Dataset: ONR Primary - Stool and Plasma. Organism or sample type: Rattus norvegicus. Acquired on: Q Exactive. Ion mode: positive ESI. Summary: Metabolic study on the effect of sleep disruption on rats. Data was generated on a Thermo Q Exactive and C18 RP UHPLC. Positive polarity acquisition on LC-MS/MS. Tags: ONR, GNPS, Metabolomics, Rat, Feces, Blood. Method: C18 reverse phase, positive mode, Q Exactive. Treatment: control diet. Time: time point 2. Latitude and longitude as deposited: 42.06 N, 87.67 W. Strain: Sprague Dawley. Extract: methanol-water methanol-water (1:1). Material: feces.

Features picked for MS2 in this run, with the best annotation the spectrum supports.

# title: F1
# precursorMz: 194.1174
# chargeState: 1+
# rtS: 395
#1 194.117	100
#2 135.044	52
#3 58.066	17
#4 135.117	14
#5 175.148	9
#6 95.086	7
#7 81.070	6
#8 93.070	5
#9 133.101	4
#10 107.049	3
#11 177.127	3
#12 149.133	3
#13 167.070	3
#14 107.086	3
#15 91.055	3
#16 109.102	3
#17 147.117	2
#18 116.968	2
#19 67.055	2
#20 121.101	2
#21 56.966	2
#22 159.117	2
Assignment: The ion is C11H16NO2+.
Fragment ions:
194.117 C11H16NO2+ precursor
135.117 C10H15+
135.044 C8H7O2+
133.101 C10H13+
121.101 C9H13+
109.102 C8H13+
107.086 C8H11+
107.049 C7H7O+
95.086 C7H11+
93.070 C7H9+
91.055 C7H7+
81.070 C6H9+
67.055 C5H7+
58.066 C3H8N+
Structure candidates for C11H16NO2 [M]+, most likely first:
30% (4-carboxyphenyl)methyl-trimethylazanium, C[N+](C)(C)Cc1ccc(C(=O)O)cc1
70% not listed

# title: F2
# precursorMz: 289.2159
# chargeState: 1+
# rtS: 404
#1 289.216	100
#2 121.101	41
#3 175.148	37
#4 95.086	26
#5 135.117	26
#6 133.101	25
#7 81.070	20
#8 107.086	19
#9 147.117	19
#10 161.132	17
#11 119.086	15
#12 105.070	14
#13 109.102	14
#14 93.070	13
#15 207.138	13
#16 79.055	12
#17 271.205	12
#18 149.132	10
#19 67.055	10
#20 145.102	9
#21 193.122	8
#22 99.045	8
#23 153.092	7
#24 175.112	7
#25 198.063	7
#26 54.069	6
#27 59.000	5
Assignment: The ion is C19H29O2+.
Fragment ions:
289.216 C19H29O2+ precursor
271.205 C19H27O+
207.138 C13H19O2+
193.122 C12H17O2+
175.148 C13H19+
175.112 C12H15O+
161.132 C12H17+
153.092 C9H13O2+
149.132 C11H17+
147.117 C11H15+
145.102 C11H13+
135.117 C10H15+
133.101 C10H13+
121.101 C9H13+
119.086 C9H11+
109.102 C8H13+
107.086 C8H11+
105.070 C8H9+
99.045 C5H7O2+
95.086 C7H11+
93.070 C7H9+
81.070 C6H9+
79.055 C6H7+
67.055 C5H7+

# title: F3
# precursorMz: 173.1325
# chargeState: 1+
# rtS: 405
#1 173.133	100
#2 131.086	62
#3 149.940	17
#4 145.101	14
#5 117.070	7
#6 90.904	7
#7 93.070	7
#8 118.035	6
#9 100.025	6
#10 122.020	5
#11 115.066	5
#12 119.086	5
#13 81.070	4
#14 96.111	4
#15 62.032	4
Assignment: The ion is C13H17+.
Fragment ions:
173.133 C13H17+ precursor
145.101 C11H13+
131.086 C10H11+
119.086 C9H11+
117.070 C9H9+
93.070 C7H9+
81.070 C6H9+
Structure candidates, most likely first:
7% 2-(5,6,7,8-tetrahydronaphthalen-2-yl)propan-2-ol, CC(C)(O)c1ccc2c(c1)CCCC2 as [M+H-H2O]+
6% 1,1,6-Trimethyl-1,2-dihydronaphthalene, Cc1ccc2c(c1)C=CCC2(C)C as [M+H]+
87% not listed

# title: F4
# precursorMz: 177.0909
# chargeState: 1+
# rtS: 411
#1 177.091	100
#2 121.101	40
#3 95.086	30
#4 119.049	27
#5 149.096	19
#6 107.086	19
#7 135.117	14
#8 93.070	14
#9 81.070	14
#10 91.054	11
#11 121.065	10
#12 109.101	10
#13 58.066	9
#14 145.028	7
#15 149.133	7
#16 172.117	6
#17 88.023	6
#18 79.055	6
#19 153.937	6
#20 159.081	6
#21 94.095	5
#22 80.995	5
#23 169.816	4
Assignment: The ion is C11H13O2+.
Fragment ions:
177.091 C11H13O2+ precursor
159.081 C11H11O+
149.096 C10H13O+
121.101 C9H13+
121.065 C8H9O+
119.049 C8H7O+
107.086 C8H11+
95.086 C7H11+
93.070 C7H9+
91.054 C7H7+
81.070 C6H9+
79.055 C6H7+

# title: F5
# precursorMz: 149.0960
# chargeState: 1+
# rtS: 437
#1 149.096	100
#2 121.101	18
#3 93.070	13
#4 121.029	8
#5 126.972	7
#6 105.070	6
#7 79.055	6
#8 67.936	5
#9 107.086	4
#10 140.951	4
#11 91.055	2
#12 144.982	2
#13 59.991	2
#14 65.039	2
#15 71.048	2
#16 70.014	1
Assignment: The ion is C10H13O+.
Fragment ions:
149.096 C10H13O+ precursor
121.101 C9H13+
107.086 C8H11+
105.070 C8H9+
93.070 C7H9+
91.055 C7H7+
79.055 C6H7+
65.039 C5H5+

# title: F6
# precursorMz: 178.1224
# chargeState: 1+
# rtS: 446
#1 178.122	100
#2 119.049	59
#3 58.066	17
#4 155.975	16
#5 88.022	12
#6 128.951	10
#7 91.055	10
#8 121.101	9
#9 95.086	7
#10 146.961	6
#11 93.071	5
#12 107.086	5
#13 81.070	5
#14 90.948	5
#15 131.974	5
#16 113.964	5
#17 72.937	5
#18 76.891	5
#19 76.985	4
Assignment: The ion is C11H16NO+.
Fragment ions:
178.122 C11H16NO+ precursor
121.101 C9H13+
119.049 C8H7O+
107.086 C8H11+
95.086 C7H11+
93.071 C7H9+
91.055 C7H7+
81.070 C6H9+
58.066 C3H8N+
Structure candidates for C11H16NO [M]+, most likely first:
28% (2-formylphenyl)methyl-trimethylazanium, C[N+](C)(C)Cc1ccccc1C=O
17% trimethyl(phenacyl)azanium, C[N+](C)(C)CC(=O)c1ccccc1
11% (3-formylphenyl)methyl-trimethylazanium, C[N+](C)(C)Cc1cccc(C=O)c1
7% (4-formylphenyl)methyl-trimethylazanium, C[N+](C)(C)Cc1ccc(C=O)cc1
37% not listed

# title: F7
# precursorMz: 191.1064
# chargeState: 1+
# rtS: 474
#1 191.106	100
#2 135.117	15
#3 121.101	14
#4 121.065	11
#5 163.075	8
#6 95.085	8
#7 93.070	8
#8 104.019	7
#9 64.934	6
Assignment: The ion is C12H15O2+.
Fragment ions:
191.106 C12H15O2+ precursor
163.075 C10H11O2+
135.117 C10H15+
121.101 C9H13+
121.065 C8H9O+
95.085 C7H11+
93.070 C7H9+

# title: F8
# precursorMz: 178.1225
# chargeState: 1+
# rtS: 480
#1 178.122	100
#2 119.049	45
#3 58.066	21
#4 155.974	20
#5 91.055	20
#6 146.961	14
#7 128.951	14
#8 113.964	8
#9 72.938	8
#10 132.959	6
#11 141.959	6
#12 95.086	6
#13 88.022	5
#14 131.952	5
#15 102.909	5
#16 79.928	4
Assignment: The ion is C11H16NO+.
Fragment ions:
178.122 C11H16NO+ precursor
119.049 C8H7O+
95.086 C7H11+
91.055 C7H7+
58.066 C3H8N+
Structure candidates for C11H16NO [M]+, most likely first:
28% (2-formylphenyl)methyl-trimethylazanium, C[N+](C)(C)Cc1ccccc1C=O
17% trimethyl(phenacyl)azanium, C[N+](C)(C)CC(=O)c1ccccc1
11% (3-formylphenyl)methyl-trimethylazanium, C[N+](C)(C)Cc1cccc(C=O)c1
7% (4-formylphenyl)methyl-trimethylazanium, C[N+](C)(C)Cc1ccc(C=O)cc1
37% not listed

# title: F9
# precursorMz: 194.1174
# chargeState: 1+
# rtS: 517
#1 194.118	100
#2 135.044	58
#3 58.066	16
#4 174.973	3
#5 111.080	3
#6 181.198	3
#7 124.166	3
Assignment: C11H16NO2+; most likely C11H15NO2 as [M+H]+. No structure assigned.
Fragment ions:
194.118 C11H16NO2+ precursor
135.044 C8H7O2+
111.080 C7H11O+
58.066 C3H8N+
Structure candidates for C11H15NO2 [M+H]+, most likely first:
17% 1,3-Benzodioxolylbutanamine, CCC(N)Cc1ccc2c(c1)OCO2
3% 3-[[ethyl(methyl)amino]methyl]benzoic acid, CCN(C)Cc1cccc(C(=O)O)c1
3% CNC(C)Cc1cccc(C(=O)O)c1 (in silico)
77% not listed

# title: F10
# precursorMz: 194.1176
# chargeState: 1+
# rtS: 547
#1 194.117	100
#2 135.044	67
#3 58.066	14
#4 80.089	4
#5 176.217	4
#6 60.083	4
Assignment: C11H16NO2+; most likely C11H15NO2 as [M+H]+. No structure assigned.
Fragment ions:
194.117 C11H16NO2+ precursor
135.044 C8H7O2+
58.066 C3H8N+
Structure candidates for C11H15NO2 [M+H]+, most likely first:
9% 1,3-Benzodioxolylbutanamine, CCC(N)Cc1ccc2c(c1)OCO2
6% CNC(C)Cc1cccc(C(=O)O)c1 (in silico)
4% 2-phenyl-2-(propan-2-ylamino)acetic acid, CC(C)NC(C(=O)O)c1ccccc1
81% not listed

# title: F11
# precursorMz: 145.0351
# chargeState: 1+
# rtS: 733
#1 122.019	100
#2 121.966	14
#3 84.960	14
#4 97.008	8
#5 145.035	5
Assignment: No confident match or formula.

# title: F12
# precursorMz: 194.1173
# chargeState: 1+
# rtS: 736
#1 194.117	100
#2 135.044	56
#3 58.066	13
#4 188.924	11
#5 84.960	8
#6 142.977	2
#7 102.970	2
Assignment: The ion is C11H16NO2+.
Fragment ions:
194.117 C11H16NO2+ precursor
135.044 C8H7O2+
58.066 C3H8N+
Structure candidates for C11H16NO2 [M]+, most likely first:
40% (4-carboxyphenyl)methyl-trimethylazanium, C[N+](C)(C)Cc1ccc(C(=O)O)cc1
5% (3-carboxyphenyl)methyl-trimethylazanium, C[N+](C)(C)Cc1cccc(C(=O)O)c1
55% not listed
